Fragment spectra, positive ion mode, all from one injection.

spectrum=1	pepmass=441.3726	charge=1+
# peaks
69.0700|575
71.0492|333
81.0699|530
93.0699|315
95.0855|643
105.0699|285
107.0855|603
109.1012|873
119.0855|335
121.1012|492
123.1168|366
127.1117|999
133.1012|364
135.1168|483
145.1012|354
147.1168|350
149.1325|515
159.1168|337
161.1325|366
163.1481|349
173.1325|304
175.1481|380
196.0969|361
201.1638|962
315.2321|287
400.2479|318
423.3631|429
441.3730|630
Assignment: Assigned ions: 201.1638 C15H21+, 127.1117 C8H15O+, 109.1012 C8H13+. The ion is C30H49O2+. Class: Prenol lipids. (p = 1.00). RT = 8.4 min

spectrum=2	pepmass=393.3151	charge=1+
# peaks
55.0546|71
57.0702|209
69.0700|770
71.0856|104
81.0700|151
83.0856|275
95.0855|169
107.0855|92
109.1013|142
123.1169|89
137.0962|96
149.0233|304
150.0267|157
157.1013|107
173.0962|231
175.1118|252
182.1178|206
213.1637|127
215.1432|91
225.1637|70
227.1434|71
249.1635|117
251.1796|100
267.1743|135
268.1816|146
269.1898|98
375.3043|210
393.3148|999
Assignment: Main product ions: 175.1118 C12H15O+, 173.0962 C12H13O+, 83.0856 C6H11+, 69.0700 C5H9+. The ion is C28H41O+. Class: Steroids and steroid derivatives. (p = 0.98). RT = 8.5 min.
Candidates for C28H44O3 [M+H-2H2O]+, with the chance of each: 3beta,5alpha-dihydroxyergosta-7,22-dien-6-one, CC(C)C(C)C=CC(C)C1CCC2C3=CC(=O)C4(O)CC(O)CCC4(C)C3CCC21C (5%) | CC(C)C(C)C=CC(C)C1CCC2C3=CC(O)C45CC(O)CCC4(C)C3(CCC21C)O5 (5%) | CC(C)C(C)C=CC(C)C1CCC2C3(O)C=CC4(O)CC(O)CCC4(C)C3=CCC12C (4%) | not listed (86%)

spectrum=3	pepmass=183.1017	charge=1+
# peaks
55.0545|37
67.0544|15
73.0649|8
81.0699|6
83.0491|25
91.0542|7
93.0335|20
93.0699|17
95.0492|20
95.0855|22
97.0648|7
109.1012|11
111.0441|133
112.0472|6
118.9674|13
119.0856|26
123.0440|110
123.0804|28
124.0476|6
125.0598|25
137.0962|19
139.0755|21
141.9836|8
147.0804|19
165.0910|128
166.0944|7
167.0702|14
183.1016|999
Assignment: Main product ions: 165.0910 C10H13O2+, 123.0440 C7H7O2+, 111.0441 C6H7O2+, 55.0545 C4H7+. The ion is C10H15O3+. (p = 1.00). RT = 8.5 min

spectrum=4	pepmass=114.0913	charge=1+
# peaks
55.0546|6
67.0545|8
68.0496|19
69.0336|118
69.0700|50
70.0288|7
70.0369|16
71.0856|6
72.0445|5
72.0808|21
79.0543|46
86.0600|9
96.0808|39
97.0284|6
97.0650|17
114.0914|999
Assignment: Assigned ions: 96.0808 C6H10N+, 79.0543 C6H7+, 72.0808 C4H10N+, 69.0700 C5H9+, 69.0336 C4H5O+, 68.0496 C4H6N+. The ion is C6H12NO+. (p = 1.00). RT = 8.5 min

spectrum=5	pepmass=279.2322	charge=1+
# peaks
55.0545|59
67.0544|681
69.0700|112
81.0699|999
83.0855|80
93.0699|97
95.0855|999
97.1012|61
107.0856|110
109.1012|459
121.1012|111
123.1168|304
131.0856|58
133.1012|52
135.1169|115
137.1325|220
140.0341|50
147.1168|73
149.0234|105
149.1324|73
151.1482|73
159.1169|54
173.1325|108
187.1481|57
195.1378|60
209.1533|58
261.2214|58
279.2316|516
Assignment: Fragments: 137.1325 C10H17+, 123.1168 C9H15+, 109.1012 C8H13+, 95.0855 C7H11+, 81.0699 C6H9+, 67.0544 C5H7+. The ion is C18H31O2+. Class: Fatty Acyls. (p = 1.00). RT = 8.5 min

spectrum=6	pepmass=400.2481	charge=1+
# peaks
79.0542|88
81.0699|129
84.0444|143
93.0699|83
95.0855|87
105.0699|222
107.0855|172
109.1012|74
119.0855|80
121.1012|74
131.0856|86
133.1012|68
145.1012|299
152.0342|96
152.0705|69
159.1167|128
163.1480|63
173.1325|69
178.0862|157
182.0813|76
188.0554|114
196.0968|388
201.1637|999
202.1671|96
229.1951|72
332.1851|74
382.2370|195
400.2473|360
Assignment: Assigned ions: 201.1637 C15H21+, 196.0968 C10H14NO3+, 145.1012 C11H13+. Level 3: C24H33NO4 | [M+H]+ | Altersetin or isomer | CC=CC=CC1C=CC2CC(C)CCC2C1(C)C(O)=C1C(=O)C(C(C)O)N=C1O The spectrum does not separate it from CC=CC=CC1C=CC2CC(C)CCC2C1(C)C(=O)c1c(O)[nH]c(C(C)O)c1O. Belongs to Organoheterocyclic compounds / Pyrrolines. RT = 8.6 min

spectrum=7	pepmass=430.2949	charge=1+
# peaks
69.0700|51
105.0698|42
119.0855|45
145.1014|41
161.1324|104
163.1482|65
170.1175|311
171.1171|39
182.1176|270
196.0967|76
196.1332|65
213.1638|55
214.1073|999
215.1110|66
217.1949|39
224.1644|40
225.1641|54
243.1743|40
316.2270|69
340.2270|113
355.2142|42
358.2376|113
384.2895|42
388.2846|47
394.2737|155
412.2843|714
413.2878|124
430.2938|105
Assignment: Assigned ions: 412.2843 C26H38NO3+, 214.1073 C10H16NO4+, 182.1176 C10H16NO2+, 170.1175 C9H16NO2+. [M+H]+ of C26H39NO4; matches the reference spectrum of CCC(C)c1c(O)c(C(=O)C2C3C(C)CC(C)CC3C=CC2C2(C)OC2C)c(O)n1C. No standard was run, so an isomer is possible. RT = 8.6 min

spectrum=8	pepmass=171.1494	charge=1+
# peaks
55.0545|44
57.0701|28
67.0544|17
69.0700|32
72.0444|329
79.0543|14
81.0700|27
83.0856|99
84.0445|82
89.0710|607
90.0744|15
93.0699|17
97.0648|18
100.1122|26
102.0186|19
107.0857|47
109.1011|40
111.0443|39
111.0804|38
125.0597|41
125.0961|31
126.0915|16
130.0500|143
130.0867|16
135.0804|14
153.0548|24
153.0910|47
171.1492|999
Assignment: Peaks explained: 107.0857 C8H11+, 89.0710 C3H9N2O+, 84.0445 C4H6NO+, 83.0856 C6H11+, 72.0444 C3H6NO+, 55.0545 C4H7+. C9H19N2O+; most likely C9H18N2O as [M+H]+. No structure assigned. (p = 0.94). RT = 8.6 min.
Candidates for C9H18N2O [M+H]+, with the chance of each: 3-Cyclohexyl-1,1-dimethylurea, CN(C)C(=O)NC1CCCCC1 (14%) | not listed (86%)

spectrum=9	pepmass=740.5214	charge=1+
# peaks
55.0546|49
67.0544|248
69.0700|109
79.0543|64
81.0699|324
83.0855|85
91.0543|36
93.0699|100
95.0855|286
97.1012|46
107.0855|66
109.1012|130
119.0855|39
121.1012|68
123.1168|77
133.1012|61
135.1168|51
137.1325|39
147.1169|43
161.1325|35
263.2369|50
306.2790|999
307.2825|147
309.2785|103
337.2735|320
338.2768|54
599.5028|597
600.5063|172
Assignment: Peaks explained: 599.5028 C39H67O4+, 337.2735 C21H37O3+, 306.2790 C20H36NO+, 95.0855 C7H11+, 81.0699 C6H9+, 67.0544 C5H7+. Lipid: PE 36:4 (C41H74NO8P, [M+H]+). RT = 8.6 min

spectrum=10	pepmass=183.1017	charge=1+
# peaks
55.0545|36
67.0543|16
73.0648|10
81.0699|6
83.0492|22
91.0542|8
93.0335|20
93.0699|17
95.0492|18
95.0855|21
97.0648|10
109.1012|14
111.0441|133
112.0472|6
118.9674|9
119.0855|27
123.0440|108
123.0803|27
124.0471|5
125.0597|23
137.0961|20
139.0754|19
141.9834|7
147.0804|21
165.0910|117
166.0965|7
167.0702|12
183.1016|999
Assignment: Fragment formulas: 165.0910 C10H13O2+, 123.0440 C7H7O2+, 111.0441 C6H7O2+, 55.0545 C4H7+. The ion is C10H15O3+. (p = 1.00). RT = 8.7 min

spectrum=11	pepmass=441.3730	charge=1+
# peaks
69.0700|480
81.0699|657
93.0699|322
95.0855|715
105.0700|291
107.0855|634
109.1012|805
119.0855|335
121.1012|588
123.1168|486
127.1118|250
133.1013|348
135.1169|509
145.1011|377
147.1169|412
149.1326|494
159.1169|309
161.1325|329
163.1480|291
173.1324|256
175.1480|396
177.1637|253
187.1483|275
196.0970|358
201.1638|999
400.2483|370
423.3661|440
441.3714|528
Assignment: Assigned ions: 201.1638 C15H21+, 109.1012 C8H13+, 95.0855 C7H11+, 81.0699 C6H9+. C30H49O2+; most likely C30H48O2 as [M+H]+. No structure assigned. Class: Prenol lipids. (p = 0.84). RT = 8.7 min.
Candidates for C30H48O2 [M+H]+, with the chance of each: 22-Hydoxy-2-hopen-1-one, CC(C)(O)C1CCC2(C)C1CCC1(C)C2CCC2C3(C)C(=O)C=CC(C)(C)C3CCC21C (7%) | C=C(C)C(O)CCC(C)=C1CCC2(C)C3CCC4C(C)(C)C(O)CCC45CC35CCC12C (3%) | not listed (90%)

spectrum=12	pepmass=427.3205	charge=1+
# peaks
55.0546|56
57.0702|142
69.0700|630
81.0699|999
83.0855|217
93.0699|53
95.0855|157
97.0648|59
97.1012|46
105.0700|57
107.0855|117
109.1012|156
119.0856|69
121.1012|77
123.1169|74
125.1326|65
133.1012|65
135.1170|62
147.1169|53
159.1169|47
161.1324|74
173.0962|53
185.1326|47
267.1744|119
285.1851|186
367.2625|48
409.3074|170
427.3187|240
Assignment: Main product ions: 81.0699 C6H9+, 69.0700 C5H9+. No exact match. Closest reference: Ergosterol peroxide, CC(C)C(C)C=CC(C)C1CCC2C1(C)CCC1C23C=CC2(CC(O)CCC12C)OO3 ([M+H]+ 429.3363), shifted by -2.0157 (-H2). Formula C28H42O3, [M+H]+. The scaffold is a hypothesis. RT = 8.7 min

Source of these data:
Organism or sample type: Alternaria
MS platform: Q Exactive
Preparation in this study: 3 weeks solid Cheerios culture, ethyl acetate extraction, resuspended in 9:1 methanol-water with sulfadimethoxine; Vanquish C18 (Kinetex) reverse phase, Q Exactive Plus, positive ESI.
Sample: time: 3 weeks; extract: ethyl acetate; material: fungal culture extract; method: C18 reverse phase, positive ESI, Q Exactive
Title: Chemical and Genetic Fungal Diversity
Repository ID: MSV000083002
